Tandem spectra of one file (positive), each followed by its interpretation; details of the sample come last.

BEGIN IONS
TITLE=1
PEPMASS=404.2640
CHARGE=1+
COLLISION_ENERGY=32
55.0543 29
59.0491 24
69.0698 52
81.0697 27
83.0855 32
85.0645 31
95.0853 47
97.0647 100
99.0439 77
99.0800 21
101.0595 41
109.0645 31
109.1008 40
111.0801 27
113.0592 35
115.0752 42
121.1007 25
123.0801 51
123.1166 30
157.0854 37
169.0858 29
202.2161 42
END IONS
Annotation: Composition C20H38NO7+; not identified further. Eluted at 4.2 min.
Peak assignments: 55.0543 C4H7+; 59.0491 C3H7O+; 69.0698 C5H9+; 81.0697 C6H9+; 83.0855 C6H11+; 85.0645 C5H9O+; 95.0853 C7H11+; 97.0647 C6H9O+; 99.0439 C5H7O2+; 99.0800 C6H11O+; 101.0595 C5H9O2+; 109.0645 C7H9O+; 109.1008 C8H13+; 111.0801 C7H11O+; 113.0592 C6H9O2+; 115.0752 C6H11O2+; 157.0854 C8H13O3+; 169.0858 C9H13O3+; 202.2161 C12H28NO+

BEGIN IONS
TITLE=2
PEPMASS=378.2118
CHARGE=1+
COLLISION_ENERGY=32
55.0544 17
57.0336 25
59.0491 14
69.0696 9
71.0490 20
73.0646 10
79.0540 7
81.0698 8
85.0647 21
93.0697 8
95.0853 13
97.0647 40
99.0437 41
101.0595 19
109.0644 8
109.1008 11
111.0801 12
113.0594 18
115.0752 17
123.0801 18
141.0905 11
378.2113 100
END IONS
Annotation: Composition C17H32NO8+; not identified further. Eluted at 4.2 min.
Peak assignments: 55.0544 C4H7+; 57.0336 C3H5O+; 59.0491 C3H7O+; 69.0696 C5H9+; 71.0490 C4H7O+; 73.0646 C4H9O+; 79.0540 C6H7+; 81.0698 C6H9+; 85.0647 C5H9O+; 93.0697 C7H9+; 95.0853 C7H11+; 97.0647 C6H9O+; 99.0437 C5H7O2+; 101.0595 C5H9O2+; 109.0644 C7H9O+; 109.1008 C8H13+; 111.0801 C7H11O+; 113.0594 C6H9O2+; 115.0752 C6H11O2+; 141.0905 C8H13O2+; 378.2113 precursor
Chance of each structure for C17H28O8 [M+NH4]+: C(OCC(COCC1CO1)(COCC1CO1)COCC1CO1)C1CO1: 12%; something else: 88%

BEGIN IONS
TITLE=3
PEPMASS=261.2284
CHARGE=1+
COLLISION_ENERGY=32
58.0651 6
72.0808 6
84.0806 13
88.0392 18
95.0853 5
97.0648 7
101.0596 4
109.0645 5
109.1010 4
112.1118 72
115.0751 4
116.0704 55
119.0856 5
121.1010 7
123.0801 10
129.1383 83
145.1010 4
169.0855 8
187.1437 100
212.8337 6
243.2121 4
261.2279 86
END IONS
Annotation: C12H29N4O2+; most likely C12H28N4O2 as [M+H]+. No structure assigned. Likely class: Carboxylic acids and derivatives. Eluted at 4.2 min.
Peak assignments: 58.0651 C3H8N+; 72.0808 C4H10N+; 84.0806 C5H10N+; 88.0392 C3H6NO2+; 95.0853 C7H11+; 97.0648 C6H9O+; 101.0596 C5H9O2+; 109.0645 C7H9O+; 109.1010 C8H13+; 112.1118 C7H14N+; 115.0751 C6H11O2+; 116.0704 C5H10NO2+; 119.0856 C9H11+; 129.1383 C7H17N2+; 187.1437 C9H19N2O2+ (C3H10N2 lost); 261.2279 precursor
Chance of each structure for C12H28N4O2 [M+H]+: COC(=O)NCCCNCCCCNCCCN (in silico): 12%; NCCCNCCCCNCCCNC(=O)CO (in silico): 7%; something else: 81%

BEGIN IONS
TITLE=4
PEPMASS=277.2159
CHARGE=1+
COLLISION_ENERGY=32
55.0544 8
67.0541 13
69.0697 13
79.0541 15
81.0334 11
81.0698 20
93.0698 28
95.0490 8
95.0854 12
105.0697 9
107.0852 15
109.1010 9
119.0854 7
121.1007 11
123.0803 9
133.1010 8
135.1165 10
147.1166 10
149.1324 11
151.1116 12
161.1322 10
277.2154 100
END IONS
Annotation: Composition C18H29O2+; not identified further. Eluted at 4.3 min.
Peak assignments: 55.0544 C4H7+; 67.0541 C5H7+; 69.0697 C5H9+; 79.0541 C6H7+; 81.0334 C5H5O+; 81.0698 C6H9+; 93.0698 C7H9+; 95.0490 C6H7O+; 95.0854 C7H11+; 105.0697 C8H9+; 107.0852 C8H11+; 109.1010 C8H13+; 119.0854 C9H11+; 133.1010 C10H13+; 135.1165 C10H15+; 147.1166 C11H15+; 149.1324 C11H17+; 151.1116 C10H15O+; 161.1322 C12H17+; 277.2154 precursor

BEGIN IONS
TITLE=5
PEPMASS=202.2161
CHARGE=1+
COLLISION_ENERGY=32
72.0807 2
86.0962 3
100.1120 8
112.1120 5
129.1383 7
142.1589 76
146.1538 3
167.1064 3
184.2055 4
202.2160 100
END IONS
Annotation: C12H28NO+; most likely C12H27NO as [M+H]+. No structure assigned. Likely class: Organonitrogen compounds. Eluted at 4.2 min.
Peak assignments: 100.1120 C6H14N+; 142.1589 C9H20N+ (C3H8O lost); 184.2055 C12H26N+ (H2O lost); 202.2160 precursor
Chance of each structure for C12H27NO [M+H]+: 4-(dibutylamino)butan-2-ol, CCCCN(CCCC)CCC(C)O (in silico): 16%; something else: 84%

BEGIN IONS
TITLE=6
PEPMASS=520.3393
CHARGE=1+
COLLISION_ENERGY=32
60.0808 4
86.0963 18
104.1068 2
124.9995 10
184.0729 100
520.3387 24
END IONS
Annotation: lysophosphatidylcholine; LPC 18:2; C26H50NO7P; [M+H]+. The chain is known only by its carbons and double bonds. Eluted at 4.2 min.
Peak assignments: 60.0808 C3H10N+; 86.0963 C5H12N+; 124.9995 C2H6O4P+; 184.0729 C5H15NO4P+; 520.3387 precursor

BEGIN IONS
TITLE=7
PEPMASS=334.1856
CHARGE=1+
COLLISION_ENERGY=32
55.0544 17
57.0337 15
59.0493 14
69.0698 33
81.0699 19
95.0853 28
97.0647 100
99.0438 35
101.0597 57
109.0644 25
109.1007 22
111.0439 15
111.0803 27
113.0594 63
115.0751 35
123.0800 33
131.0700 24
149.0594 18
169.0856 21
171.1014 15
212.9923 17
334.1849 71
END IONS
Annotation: Composition C15H28NO7+; not identified further. Eluted at 4.3 min.
Peak assignments: 55.0544 C4H7+; 57.0337 C3H5O+; 59.0493 C3H7O+; 69.0698 C5H9+; 81.0699 C6H9+; 95.0853 C7H11+; 97.0647 C6H9O+; 99.0438 C5H7O2+; 101.0597 C5H9O2+; 109.0644 C7H9O+; 109.1007 C8H13+; 111.0439 C6H7O2+; 111.0803 C7H11O+; 113.0594 C6H9O2+; 115.0751 C6H11O2+; 131.0700 C6H11O3+; 149.0594 C9H9O2+; 169.0856 C9H13O3+; 171.1014 C9H15O3+; 334.1849 precursor

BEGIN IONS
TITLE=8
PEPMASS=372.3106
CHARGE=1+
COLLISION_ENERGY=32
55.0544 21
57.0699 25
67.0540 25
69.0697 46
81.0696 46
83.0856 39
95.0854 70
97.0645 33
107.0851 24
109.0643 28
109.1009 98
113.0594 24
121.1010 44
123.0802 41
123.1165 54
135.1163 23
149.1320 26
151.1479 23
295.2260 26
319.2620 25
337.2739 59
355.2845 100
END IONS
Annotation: Composition C21H42NO4+; not identified further. Eluted at 4.3 min.
Peak assignments: 55.0544 C4H7+; 57.0699 C4H9+; 67.0540 C5H7+; 69.0697 C5H9+; 81.0696 C6H9+; 83.0856 C6H11+; 95.0854 C7H11+; 97.0645 C6H9O+; 107.0851 C8H11+; 109.0643 C7H9O+; 109.1009 C8H13+; 113.0594 C6H9O2+; 135.1163 C10H15+; 149.1320 C11H17+; 151.1479 C11H19+; 295.2260 C18H31O3+ (C3H11NO lost); 319.2620 C21H35O2+ (2 H2O + NH3 lost); 337.2739 C21H37O3+ (H2O + NH3 lost); 355.2845 C21H39O4+ (NH3 lost)

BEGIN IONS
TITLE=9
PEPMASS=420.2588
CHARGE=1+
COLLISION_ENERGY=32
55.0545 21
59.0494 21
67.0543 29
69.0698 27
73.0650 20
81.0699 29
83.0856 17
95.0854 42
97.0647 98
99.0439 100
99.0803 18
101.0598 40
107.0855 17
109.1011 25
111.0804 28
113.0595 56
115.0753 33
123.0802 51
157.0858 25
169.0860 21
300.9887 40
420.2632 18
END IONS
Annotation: C20H38NO8+; most likely C20H34O8 as [M+NH4]+. No structure assigned. Eluted at 4.2 min.
Peak assignments: 55.0545 C4H7+; 59.0494 C3H7O+; 67.0543 C5H7+; 69.0698 C5H9+; 73.0650 C4H9O+; 81.0699 C6H9+; 83.0856 C6H11+; 95.0854 C7H11+; 97.0647 C6H9O+; 99.0439 C5H7O2+; 99.0803 C6H11O+; 101.0598 C5H9O2+; 107.0855 C8H11+; 109.1011 C8H13+; 111.0804 C7H11O+; 113.0595 C6H9O2+; 115.0753 C6H11O2+; 157.0858 C8H13O3+; 169.0860 C9H13O3+; 420.2632 precursor

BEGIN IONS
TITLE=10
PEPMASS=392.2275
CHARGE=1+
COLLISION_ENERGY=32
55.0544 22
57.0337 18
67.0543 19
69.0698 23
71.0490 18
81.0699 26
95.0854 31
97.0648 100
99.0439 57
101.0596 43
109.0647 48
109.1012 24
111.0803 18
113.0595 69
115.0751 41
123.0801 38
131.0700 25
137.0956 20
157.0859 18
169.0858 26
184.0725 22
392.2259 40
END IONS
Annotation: C18H34NO8+; most likely C18H30O8 as [M+NH4]+. No structure assigned. Eluted at 4.2 min.
Peak assignments: 55.0544 C4H7+; 57.0337 C3H5O+; 67.0543 C5H7+; 69.0698 C5H9+; 71.0490 C4H7O+; 81.0699 C6H9+; 95.0854 C7H11+; 97.0648 C6H9O+; 99.0439 C5H7O2+; 101.0596 C5H9O2+; 109.0647 C7H9O+; 109.1012 C8H13+; 111.0803 C7H11O+; 113.0595 C6H9O2+; 115.0751 C6H11O2+; 131.0700 C6H11O3+; 137.0956 C9H13O+; 157.0859 C8H13O3+; 169.0858 C9H13O3+; 184.0725 C9H12O4+•; 392.2259 precursor

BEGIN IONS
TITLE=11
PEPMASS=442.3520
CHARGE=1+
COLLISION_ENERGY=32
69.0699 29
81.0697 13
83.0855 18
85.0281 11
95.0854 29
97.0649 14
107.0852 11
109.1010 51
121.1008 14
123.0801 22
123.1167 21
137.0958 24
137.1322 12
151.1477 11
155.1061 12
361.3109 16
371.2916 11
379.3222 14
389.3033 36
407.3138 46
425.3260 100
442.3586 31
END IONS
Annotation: C25H48NO5+; most likely C25H44O5 as [M+NH4]+. No structure assigned. Eluted at 4.2 min.
Peak assignments: 69.0699 C5H9+; 81.0697 C6H9+; 83.0855 C6H11+; 85.0281 C4H5O2+; 95.0854 C7H11+; 97.0649 C6H9O+; 107.0852 C8H11+; 109.1010 C8H13+; 137.0958 C9H13O+; 137.1322 C10H17+; 151.1477 C11H19+; 155.1061 C9H15O2+; 361.3109 C24H41O2+ (CH7NO3 lost); 371.2916 C25H39O2+ (H9NO3 lost); 379.3222 C24H43O3+ (CH5NO2 lost); 389.3033 C25H41O3+ (2 H2O + NH3 lost); 407.3138 C25H43O4+ (H2O + NH3 lost); 425.3260 C25H45O5+ (NH3 lost)

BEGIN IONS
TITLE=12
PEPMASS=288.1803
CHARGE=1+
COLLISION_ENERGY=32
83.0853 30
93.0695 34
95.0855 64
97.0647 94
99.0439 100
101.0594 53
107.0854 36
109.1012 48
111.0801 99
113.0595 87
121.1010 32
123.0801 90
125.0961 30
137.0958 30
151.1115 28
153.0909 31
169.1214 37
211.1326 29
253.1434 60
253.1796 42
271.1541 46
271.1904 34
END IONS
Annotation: Ion formula probably C14H26NO5+. Eluted at 4.2 min.
Peak assignments: 83.0853 C6H11+; 93.0695 C7H9+; 95.0855 C7H11+; 97.0647 C6H9O+; 99.0439 C5H7O2+; 101.0594 C5H9O2+; 107.0854 C8H11+; 109.1012 C8H13+; 111.0801 C7H11O+; 113.0595 C6H9O2+; 125.0961 C8H13O+; 137.0958 C9H13O+; 151.1115 C10H15O+; 153.0909 C9H13O2+; 169.1214 C10H17O2+; 211.1326 C12H19O3+ (C2H7NO2 lost); 253.1434 C14H21O4+ (H2O + NH3 lost); 271.1541 C14H23O5+ (NH3 lost)

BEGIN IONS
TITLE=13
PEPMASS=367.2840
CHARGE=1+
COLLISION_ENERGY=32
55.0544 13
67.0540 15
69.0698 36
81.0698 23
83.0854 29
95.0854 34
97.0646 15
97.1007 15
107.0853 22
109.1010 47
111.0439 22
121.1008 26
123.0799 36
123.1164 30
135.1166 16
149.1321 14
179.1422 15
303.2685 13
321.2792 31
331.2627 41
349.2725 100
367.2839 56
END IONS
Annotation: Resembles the [M+H-2H2O]+ spectrum of bempedoic acid (CC(C)(CCCCCC(O)CCCCCC(C)(C)C(=O)O)C(=O)O, m/z 309.2424); the precursor differs by +C3H6O. That gives C22H39O4+. The link is tentative. Eluted at 4.2 min.
Peak assignments: 55.0544 C4H7+; 67.0540 C5H7+; 69.0698 C5H9+; 81.0698 C6H9+; 83.0854 C6H11+; 95.0854 C7H11+; 97.1007 C7H13+; 107.0853 C8H11+; 109.1010 C8H13+; 135.1166 C10H15+; 149.1321 C11H17+; 179.1422 C12H19O+; 303.2685 C21H35O+ (CH2O2 + H2O lost); 321.2792 C21H37O2+ (CH2O2 lost); 331.2627 C22H35O2+ (2 H2O lost); 349.2725 C22H37O3+ (H2O lost); 367.2839 precursor

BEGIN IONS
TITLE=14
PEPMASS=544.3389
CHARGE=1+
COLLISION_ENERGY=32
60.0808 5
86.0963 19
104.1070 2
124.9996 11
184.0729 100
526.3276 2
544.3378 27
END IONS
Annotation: Level 3: LPC 20:4 | C28H50NO7P | [M+H]+. Eluted at 4.2 min.
Peak assignments: 60.0808 C3H10N+; 86.0963 C5H12N+; 124.9996 C2H6O4P+; 184.0729 C5H15NO4P+; 544.3378 precursor

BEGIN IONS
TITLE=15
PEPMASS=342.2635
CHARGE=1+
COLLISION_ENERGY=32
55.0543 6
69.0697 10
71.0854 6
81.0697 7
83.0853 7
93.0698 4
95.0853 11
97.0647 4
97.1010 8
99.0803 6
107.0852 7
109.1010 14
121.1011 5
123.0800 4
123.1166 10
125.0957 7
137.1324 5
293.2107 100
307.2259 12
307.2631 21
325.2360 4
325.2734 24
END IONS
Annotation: C19H36NO4+; most likely C19H32O4 as [M+NH4]+. No structure assigned. Eluted at 4.2 min.
Peak assignments: 55.0543 C4H7+; 69.0697 C5H9+; 71.0854 C5H11+; 81.0697 C6H9+; 83.0853 C6H11+; 93.0698 C7H9+; 95.0853 C7H11+; 97.0647 C6H9O+; 97.1010 C7H13+; 99.0803 C6H11O+; 107.0852 C8H11+; 109.1010 C8H13+; 125.0957 C8H13O+; 137.1324 C10H17+; 293.2107 C18H29O3+ (CH7NO lost); 307.2259 C19H31O3+ (H2O + NH3 lost); 325.2360 C19H33O4+ (NH3 lost)

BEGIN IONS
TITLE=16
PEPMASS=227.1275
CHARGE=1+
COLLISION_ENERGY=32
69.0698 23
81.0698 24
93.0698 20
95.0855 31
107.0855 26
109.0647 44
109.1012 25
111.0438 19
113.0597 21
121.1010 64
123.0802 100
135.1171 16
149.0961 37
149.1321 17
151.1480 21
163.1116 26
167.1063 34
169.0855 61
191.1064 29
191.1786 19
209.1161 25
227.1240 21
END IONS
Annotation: Composition C12H19O4+; not identified further. Eluted at 4.3 min.
Peak assignments: 69.0698 C5H9+; 81.0698 C6H9+; 93.0698 C7H9+; 95.0855 C7H11+; 107.0855 C8H11+; 109.0647 C7H9O+; 109.1012 C8H13+; 111.0438 C6H7O2+; 113.0597 C6H9O2+; 135.1171 C10H15+ (C2H4O4 lost); 149.0961 C10H13O+ (C2H6O3 lost); 149.1321 C11H17+ (CH2O4 lost); 163.1116 C11H15O+ (CH2O2 + H2O lost); 167.1063 C10H15O2+ (C2H4O2 lost); 169.0855 C9H13O3+ (C3H6O lost); 191.1064 C12H15O2+ (2 H2O lost); 209.1161 C12H17O3+ (H2O lost)

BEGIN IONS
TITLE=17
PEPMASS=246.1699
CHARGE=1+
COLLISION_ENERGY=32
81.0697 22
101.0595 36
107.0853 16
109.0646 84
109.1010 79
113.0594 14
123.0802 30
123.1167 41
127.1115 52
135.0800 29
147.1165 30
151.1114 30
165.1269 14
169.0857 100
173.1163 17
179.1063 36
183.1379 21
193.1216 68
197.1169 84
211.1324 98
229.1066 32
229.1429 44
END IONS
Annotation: Composition C12H24NO4+; not identified further. Eluted at 4.2 min.
Peak assignments: 81.0697 C6H9+; 101.0595 C5H9O2+; 107.0853 C8H11+; 109.0646 C7H9O+; 109.1010 C8H13+; 113.0594 C6H9O2+; 127.1115 C8H15O+; 135.0800 C9H11O+; 147.1165 C11H15+ (CH9NO4 lost); 151.1114 C10H15O+ (C2H9NO3 lost); 165.1269 C11H17O+ (CH7NO3 lost); 169.0857 C9H13O3+ (C3H11NO lost); 173.1163 C9H17O3+ (C3H7NO lost); 179.1063 C11H15O2+ (CH9NO2 lost); 183.1379 C11H19O2+ (CH5NO2 lost); 193.1216 C12H17O2+ (2 H2O + NH3 lost); 197.1169 C11H17O3+ (CH7NO lost); 211.1324 C12H19O3+ (H2O + NH3 lost); 229.1429 C12H21O4+ (NH3 lost)

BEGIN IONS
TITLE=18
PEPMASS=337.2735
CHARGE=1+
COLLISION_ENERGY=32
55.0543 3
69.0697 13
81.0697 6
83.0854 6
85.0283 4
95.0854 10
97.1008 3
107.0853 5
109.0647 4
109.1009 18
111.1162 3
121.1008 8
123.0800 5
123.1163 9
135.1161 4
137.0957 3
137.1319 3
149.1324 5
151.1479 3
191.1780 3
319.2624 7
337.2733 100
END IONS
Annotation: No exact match. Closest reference: MG 16:1 ([M+H-H2O]+ 311.2581), shifted by +26.0157 (+C2H2). That gives C21H37O3+. The link is tentative. Eluted at 4.2 min.
Peak assignments: 55.0543 C4H7+; 69.0697 C5H9+; 81.0697 C6H9+; 83.0854 C6H11+; 95.0854 C7H11+; 97.1008 C7H13+; 107.0853 C8H11+; 109.0647 C7H9O+; 109.1009 C8H13+; 111.1162 C8H15+; 135.1161 C10H15+; 137.0957 C9H13O+; 137.1319 C10H17+; 149.1324 C11H17+; 151.1479 C11H19+; 337.2733 precursor

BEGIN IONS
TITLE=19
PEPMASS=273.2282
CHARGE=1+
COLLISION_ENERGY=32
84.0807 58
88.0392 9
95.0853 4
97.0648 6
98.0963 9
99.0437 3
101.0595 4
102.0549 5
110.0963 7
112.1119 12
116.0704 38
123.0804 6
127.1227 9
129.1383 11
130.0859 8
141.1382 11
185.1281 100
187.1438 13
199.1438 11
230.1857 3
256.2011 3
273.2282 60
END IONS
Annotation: C13H29N4O2+; most likely C13H28N4O2 as [M+H]+. No structure assigned. Eluted at 4.2 min.
Peak assignments: 84.0807 C5H10N+; 88.0392 C3H6NO2+; 97.0648 C6H9O+; 98.0963 C6H12N+; 102.0549 C4H8NO2+; 110.0963 C7H12N+; 112.1119 C7H14N+; 116.0704 C5H10NO2+; 127.1227 C7H15N2+; 129.1383 C7H17N2+; 130.0859 C6H12NO2+; 141.1382 C8H17N2+; 185.1281 C9H17N2O2+ (C4H12N2 lost); 187.1438 C9H19N2O2+ (C4H10N2 lost); 199.1438 C10H19N2O2+ (C3H10N2 lost); 273.2282 precursor

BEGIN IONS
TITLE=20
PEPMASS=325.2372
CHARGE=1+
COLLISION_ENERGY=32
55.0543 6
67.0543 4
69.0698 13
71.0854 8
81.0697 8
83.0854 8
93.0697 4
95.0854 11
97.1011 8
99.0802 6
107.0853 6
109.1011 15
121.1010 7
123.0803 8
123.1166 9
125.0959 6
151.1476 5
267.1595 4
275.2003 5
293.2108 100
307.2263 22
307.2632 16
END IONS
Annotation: C19H33O4+; most likely C19H32O4 as [M+H]+. No structure assigned. Eluted at 4.2 min.
Peak assignments: 55.0543 C4H7+; 67.0543 C5H7+; 69.0698 C5H9+; 71.0854 C5H11+; 81.0697 C6H9+; 83.0854 C6H11+; 93.0697 C7H9+; 95.0854 C7H11+; 97.1011 C7H13+; 99.0802 C6H11O+; 107.0853 C8H11+; 109.1011 C8H13+; 125.0959 C8H13O+; 151.1476 C11H19+; 267.1595 C15H23O4+ (C4H10 lost); 275.2003 C18H27O2+ (CH6O2 lost); 293.2108 C18H29O3+ (CH4O lost); 307.2263 C19H31O3+ (H2O lost)

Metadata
Organism: Mus musculus
MS platform: Thermo Q Exactive HF hybrid Orbitrap
Medium: standard chow diet
Material: liver
Title: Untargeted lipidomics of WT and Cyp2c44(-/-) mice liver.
